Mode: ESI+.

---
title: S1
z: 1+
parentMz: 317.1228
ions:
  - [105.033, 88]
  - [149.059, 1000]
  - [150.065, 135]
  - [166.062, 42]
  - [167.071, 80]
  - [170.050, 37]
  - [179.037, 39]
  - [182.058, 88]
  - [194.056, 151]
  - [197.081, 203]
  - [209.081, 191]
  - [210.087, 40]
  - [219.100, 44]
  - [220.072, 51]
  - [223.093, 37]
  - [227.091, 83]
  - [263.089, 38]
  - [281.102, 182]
Composition C14H21O8+; not identified further. May be an in-source fragment. Retention 124 s.
Assigned peaks: m/z 105.033 C7H5O+; m/z 149.059 C9H9O2+ loss of C5H12O6; m/z 167.071 C9H11O3+ loss of C5H10O5; m/z 194.056 C10H10O4+•; m/z 197.081 C10H13O4+ loss of C4H8O4; m/z 209.081 C11H13O4+ loss of C3H8O4; m/z 219.100 C13H15O3+ loss of CH6O5; m/z 227.091 C11H15O5+ loss of C3H6O3; m/z 281.102 C14H17O6+ loss of 2 H2O

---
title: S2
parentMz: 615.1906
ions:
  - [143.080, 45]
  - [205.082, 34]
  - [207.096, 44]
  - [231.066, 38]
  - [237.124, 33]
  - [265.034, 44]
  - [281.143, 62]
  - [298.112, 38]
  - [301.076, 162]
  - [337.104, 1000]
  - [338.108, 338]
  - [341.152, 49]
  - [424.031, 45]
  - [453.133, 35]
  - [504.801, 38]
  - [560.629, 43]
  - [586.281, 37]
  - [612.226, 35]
No annotation. Retention 134 s.

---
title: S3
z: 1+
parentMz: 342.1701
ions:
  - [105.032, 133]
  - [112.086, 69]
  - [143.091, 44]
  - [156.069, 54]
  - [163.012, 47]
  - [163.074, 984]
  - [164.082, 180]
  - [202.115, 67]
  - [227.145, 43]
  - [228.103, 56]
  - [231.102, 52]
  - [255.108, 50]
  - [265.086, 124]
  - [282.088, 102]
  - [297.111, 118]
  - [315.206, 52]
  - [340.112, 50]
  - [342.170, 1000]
Composition C20H24NO4+; not identified further. Retention 140 s.
Assigned peaks: m/z 163.074 C10H11O2+ loss of C10H13NO2; m/z 164.082 C10H12O2+•; m/z 228.103 C14H14NO2+ loss of C6H10O2; m/z 231.102 C14H15O3+ loss of C6H9NO; m/z 265.086 C17H13O3+ loss of C3H11NO; m/z 282.088 C17H14O4+•; m/z 297.111 C18H17O4+ loss of C2H7N; m/z 342.170 precursor

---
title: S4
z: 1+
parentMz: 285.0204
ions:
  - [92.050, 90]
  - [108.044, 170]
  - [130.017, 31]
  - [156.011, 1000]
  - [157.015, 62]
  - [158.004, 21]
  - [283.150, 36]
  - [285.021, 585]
[M+H]+ of C10H9ClN4O2S: Sulfachloropyridazine, Nc1ccc(S(=O)(=O)Nc2ccc(Cl)nn2)cc1. Likely class: Benzene and substituted derivatives. Retention 154 s.
Candidates for C10H9ClN4O2S [M+H]+, with the chance of each: Sulfachloropyridazine, Nc1ccc(S(=O)(=O)Nc2ccc(Cl)nn2)cc1, p=0.91; Sulfaclozine, Nc1ccc(S(=O)(=O)Nc2cncc(Cl)n2)cc1, p=0.04; other, p=0.05
Assigned peaks: m/z 92.050 C6H6N+ from *c1ccc(N)cc1; m/z 108.044 C6H6NO+ loss of C4H4ClN3OS; m/z 156.011 C6H6NO2S+ from *S(=O)(=O)c1ccc(N)cc1; m/z 285.021 precursor

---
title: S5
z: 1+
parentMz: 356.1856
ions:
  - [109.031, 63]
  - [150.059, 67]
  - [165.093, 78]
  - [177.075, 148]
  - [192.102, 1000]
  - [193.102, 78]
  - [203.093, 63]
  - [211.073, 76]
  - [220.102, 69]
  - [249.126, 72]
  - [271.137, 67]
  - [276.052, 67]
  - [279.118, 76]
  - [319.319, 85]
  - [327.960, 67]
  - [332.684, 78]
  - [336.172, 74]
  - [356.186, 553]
Composition C21H26NO4+; not identified further. Likely class: Protoberberine alkaloids and derivatives. Retention 155 s.
Assigned peaks: m/z 192.102 C11H14NO2+ loss of C10H12O2; m/z 193.102 C15H13+ loss of C6H13NO4; m/z 249.126 C18H17O+ loss of C3H9NO3; m/z 356.186 precursor

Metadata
Sample origin: Homo sapiens
Instrument: maXis
Material: feces
Project: Danone fermentation study
Tags: fecal, fermentation, fermented foods
